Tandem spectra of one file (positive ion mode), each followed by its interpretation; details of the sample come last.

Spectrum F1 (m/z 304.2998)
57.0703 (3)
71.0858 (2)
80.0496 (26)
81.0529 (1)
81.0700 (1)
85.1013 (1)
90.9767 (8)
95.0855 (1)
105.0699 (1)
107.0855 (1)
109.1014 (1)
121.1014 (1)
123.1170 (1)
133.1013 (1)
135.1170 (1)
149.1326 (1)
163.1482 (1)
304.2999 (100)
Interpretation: Cetylpyridinium, CCCCCCCCCCCCCCCC[n+]1ccccc1 or a close isomer (C21H38N, [M]+). Eluted at 330 s.
Candidates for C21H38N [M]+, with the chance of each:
Cetylpyridinium, CCCCCCCCCCCCCCCC[n+]1ccccc1: 0.91
other: 0.09
Annotated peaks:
57.0703: C4H9+
71.0858: C5H11+
80.0496: C5H6N+
81.0700: C6H9+
85.1013: C6H13+
95.0855: C7H11+
107.0855: C8H11+
121.1014: C9H13+
304.2999: C21H38N+ (precursor)

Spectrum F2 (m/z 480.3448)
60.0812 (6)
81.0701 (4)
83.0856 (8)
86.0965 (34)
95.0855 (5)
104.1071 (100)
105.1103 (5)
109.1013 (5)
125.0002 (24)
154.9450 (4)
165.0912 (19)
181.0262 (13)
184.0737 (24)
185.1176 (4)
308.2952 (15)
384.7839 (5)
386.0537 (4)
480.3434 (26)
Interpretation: C24H51NO6P+; most likely C24H50NO6P as [M+H]+. No structure assigned. Eluted at 327 s.
Annotated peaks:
60.0812: C3H10N+
81.0701: C6H9+
83.0856: C6H11+
86.0965: C5H12N+
95.0855: C7H11+
104.1071: C5H14NO+
109.1013: C8H13+
125.0002: C2H6O4P+
165.0912: C10H13O2+
181.0262: C5H10O5P+
184.0737: C5H15NO4P+
185.1176: C10H17O3+
308.2952: C20H38NO+
480.3434: C24H51NO6P+ (precursor)

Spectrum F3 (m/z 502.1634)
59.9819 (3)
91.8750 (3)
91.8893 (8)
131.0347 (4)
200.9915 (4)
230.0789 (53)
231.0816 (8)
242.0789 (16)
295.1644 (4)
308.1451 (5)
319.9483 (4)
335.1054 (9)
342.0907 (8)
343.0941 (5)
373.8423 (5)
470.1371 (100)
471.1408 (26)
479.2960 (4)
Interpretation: No annotation. Eluted at 308 s.

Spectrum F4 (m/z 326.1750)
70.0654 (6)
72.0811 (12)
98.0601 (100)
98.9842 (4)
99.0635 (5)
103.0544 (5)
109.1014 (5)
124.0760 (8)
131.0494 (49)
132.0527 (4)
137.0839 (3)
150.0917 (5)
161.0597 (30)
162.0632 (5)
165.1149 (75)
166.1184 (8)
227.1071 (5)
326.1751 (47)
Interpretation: Composition C20H24NO3+; not identified further. Likely class: Benzodioxoles. Eluted at 304 s.
Annotated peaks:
70.0654: C4H8N+
72.0811: C4H10N+
98.0601: C5H8NO+
103.0544: C8H7+
109.1014: C8H13+
124.0760: C7H10NO+
131.0494: C9H7O+
150.0917: C9H12NO+
161.0597: C10H9O2+
165.1149: C10H15NO+•
227.1071: C15H15O2+
326.1751: C20H24NO3+ (precursor)

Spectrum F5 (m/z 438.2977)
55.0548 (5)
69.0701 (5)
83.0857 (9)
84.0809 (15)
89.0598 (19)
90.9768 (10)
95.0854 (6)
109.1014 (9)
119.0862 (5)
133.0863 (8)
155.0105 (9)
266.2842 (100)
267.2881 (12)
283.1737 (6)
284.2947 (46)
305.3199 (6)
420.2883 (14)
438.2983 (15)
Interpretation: Level 3: C21H44NO6P | [M+H]+ | LPE O-16:1 or isomer. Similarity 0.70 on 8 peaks. Eluted at 323 s.
Annotated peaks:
83.0857: C6H11+
84.0809: C5H10N+
95.0854: C7H11+
109.1014: C8H13+
155.0105: C3H8O5P+
266.2842: C18H36N+
284.2947: C18H38NO+
438.2983: C21H45NO6P+ (precursor)

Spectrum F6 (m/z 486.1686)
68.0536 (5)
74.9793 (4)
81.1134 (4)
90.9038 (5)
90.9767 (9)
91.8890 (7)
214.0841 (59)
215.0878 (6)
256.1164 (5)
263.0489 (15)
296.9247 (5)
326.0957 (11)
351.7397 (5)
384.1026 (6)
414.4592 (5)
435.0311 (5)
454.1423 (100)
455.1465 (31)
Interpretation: No confident match or formula. Eluted at 328 s.

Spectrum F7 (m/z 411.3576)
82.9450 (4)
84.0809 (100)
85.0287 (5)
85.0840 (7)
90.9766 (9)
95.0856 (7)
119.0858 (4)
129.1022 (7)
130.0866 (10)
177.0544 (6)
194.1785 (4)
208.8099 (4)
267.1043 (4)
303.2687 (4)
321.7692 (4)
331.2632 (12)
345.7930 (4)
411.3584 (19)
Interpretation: C24H47N2O3+; most likely C24H46N2O3 as [M+H]+. No structure assigned. Likely class: Carboxylic acids and derivatives. Eluted at 312 s.
Annotated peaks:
84.0809: C5H10N+
85.0287: C4H5O2+
95.0856: C7H11+
119.0858: C9H11+
129.1022: C6H13N2O+
130.0866: C6H12NO2+
303.2687: C21H35O+
411.3584: C24H47N2O3+ (precursor)

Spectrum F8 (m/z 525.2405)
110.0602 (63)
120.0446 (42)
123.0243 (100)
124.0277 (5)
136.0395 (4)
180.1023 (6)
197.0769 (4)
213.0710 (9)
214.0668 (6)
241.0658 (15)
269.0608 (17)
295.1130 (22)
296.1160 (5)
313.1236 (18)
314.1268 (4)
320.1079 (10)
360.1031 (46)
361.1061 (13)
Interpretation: Unassigned. Eluted at 308 s.

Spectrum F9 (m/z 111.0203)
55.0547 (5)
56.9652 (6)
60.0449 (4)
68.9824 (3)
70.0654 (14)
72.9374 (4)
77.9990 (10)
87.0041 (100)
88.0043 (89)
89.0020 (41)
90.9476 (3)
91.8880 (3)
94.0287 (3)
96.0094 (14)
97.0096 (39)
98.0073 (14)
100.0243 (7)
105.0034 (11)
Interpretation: Unassigned. Eluted at 315 s.

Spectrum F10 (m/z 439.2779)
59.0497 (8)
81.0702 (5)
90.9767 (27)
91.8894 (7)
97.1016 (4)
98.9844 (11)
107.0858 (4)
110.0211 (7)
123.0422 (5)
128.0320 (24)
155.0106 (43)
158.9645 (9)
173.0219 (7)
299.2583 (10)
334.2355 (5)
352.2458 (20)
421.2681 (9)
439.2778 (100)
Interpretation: C21H40N2NaO6+; most likely C21H40N2O6 as [M+Na]+. No structure assigned. Eluted at 309 s.
Annotated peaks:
59.0497: C3H7O+
81.0702: C6H9+
97.1016: C7H13+
107.0858: C8H11+
110.0211: C3H5NNaO2+
123.0422: C5H8NaO2+
128.0320: C3H7NNaO3+
299.2583: C18H35O3+
334.2355: C18H33NNaO3+
352.2458: C18H35NNaO4+
421.2681: C21H38N2NaO5+
439.2778: C21H40N2NaO6+ (precursor)

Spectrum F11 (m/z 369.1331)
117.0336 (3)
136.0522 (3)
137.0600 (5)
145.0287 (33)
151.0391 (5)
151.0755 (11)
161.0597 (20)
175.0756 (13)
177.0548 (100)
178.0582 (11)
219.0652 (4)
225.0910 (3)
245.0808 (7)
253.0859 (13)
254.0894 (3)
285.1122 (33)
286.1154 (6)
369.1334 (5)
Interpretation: C21H20O6, seen as [M+H]+. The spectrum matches curcumin, C(=CC(=O)CC(=O)C=Cc1ccc(O)c(OC)c1)c1ccc(O)c(OC)c1 (MSI level 2). Ambiguous: COc1cc(C=CC(=O)C=C(O)C=Cc2ccc(O)c(OC)c2)ccc1O fits too. Class: Phenylpropanoids and polyketides / Diarylheptanoids. Eluted at 295 s.
Annotated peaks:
137.0600: C8H9O2+
145.0287: C9H5O2+
151.0391: C8H7O3+
151.0755: C9H11O2+
161.0597: C10H9O2+
175.0756: C11H11O2+
177.0548: C10H9O3+
219.0652: C12H11O4+
245.0808: C14H13O4+
253.0859: C16H13O3+
285.1122: C17H17O4+
369.1334: C21H21O6+ (precursor)

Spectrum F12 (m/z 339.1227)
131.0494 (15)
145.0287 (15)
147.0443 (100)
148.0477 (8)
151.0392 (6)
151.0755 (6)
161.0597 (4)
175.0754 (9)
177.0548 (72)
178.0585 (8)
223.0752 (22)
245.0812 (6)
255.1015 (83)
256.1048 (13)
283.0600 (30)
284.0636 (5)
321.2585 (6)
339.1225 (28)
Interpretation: Unknown. Eluted at 294 s.

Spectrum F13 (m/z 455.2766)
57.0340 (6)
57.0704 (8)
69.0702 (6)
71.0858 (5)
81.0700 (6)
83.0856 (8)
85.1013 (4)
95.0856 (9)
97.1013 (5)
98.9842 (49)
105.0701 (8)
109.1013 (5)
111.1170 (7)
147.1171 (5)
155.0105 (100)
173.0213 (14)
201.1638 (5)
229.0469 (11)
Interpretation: Composition C21H44O8P+; not identified further. Likely class: Glycerophospholipids. Eluted at 329 s.
Annotated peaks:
57.0340: C3H5O+
57.0704: C4H9+
69.0702: C5H9+
71.0858: C5H11+
81.0700: C6H9+
83.0856: C6H11+
85.1013: C6H13+
95.0856: C7H11+
97.1013: C7H13+
98.9842: H4O4P+
105.0701: C8H9+
109.1013: C8H13+
111.1170: C8H15+
147.1171: C11H15+
155.0105: C3H8O5P+
173.0213: C3H10O6P+
201.1638: C15H21+
229.0469: C6H14O7P+

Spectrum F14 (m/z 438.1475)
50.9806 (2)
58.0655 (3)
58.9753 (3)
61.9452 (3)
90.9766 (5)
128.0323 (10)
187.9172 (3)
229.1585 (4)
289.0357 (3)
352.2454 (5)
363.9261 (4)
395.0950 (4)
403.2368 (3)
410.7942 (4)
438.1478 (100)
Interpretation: No annotation. Eluted at 312 s.

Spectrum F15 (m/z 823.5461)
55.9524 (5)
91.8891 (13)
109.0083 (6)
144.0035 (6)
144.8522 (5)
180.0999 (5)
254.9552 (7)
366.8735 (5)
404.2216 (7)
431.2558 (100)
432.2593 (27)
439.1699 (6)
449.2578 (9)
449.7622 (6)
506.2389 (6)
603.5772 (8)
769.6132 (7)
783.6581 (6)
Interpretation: No annotation. Eluted at 298 s.

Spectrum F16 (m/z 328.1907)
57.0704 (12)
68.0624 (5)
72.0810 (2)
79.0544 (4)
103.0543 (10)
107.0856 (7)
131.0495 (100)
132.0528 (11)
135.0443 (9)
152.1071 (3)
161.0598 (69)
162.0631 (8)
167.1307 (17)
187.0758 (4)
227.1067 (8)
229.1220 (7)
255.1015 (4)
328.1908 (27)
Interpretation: Composition C20H26NO3+; not identified further. Likely class: Benzodioxoles. Eluted at 313 s.
Annotated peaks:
57.0704: C4H9+
79.0544: C6H7+
103.0543: C8H7+
107.0856: C8H11+
131.0495: C9H7O+
135.0443: C8H7O2+
161.0598: C10H9O2+
187.0758: C12H11O2+
227.1067: C15H15O2+
229.1220: C15H17O2+
255.1015: C16H15O3+
328.1908: C20H26NO3+ (precursor)

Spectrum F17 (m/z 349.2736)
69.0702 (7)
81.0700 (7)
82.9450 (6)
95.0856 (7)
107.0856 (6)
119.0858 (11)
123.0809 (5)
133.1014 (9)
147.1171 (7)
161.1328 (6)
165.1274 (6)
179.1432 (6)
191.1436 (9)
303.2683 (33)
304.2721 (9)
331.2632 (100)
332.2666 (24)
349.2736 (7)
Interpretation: Composition C22H37O3+; not identified further. Eluted at 306 s.
Annotated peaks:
69.0702: C5H9+
81.0700: C6H9+
95.0856: C7H11+
107.0856: C8H11+
119.0858: C9H11+
123.0809: C8H11O+
133.1014: C10H13+
147.1171: C11H15+
161.1328: C12H17+
165.1274: C11H17O+
179.1432: C12H19O+
191.1436: C13H19O+
303.2683: C21H35O+
331.2632: C22H35O2+
349.2736: C22H37O3+ (precursor)

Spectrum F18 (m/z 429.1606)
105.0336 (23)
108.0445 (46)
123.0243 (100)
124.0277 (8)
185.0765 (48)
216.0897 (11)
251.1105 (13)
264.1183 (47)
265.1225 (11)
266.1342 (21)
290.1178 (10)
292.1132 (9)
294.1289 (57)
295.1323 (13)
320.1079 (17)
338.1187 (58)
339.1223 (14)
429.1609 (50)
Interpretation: Unknown. Eluted at 297 s.

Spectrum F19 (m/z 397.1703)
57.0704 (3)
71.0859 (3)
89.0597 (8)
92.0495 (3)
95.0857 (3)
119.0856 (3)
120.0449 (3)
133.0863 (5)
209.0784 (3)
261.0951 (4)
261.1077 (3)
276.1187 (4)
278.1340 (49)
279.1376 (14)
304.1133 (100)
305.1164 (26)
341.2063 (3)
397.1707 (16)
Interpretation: Unknown. Eluted at 328 s.

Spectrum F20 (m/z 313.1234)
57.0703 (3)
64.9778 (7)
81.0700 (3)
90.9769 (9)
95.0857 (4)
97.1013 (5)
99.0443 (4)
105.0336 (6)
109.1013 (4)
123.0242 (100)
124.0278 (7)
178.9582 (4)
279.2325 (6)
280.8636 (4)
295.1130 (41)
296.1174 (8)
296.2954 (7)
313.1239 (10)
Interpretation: Unknown. Eluted at 337 s.

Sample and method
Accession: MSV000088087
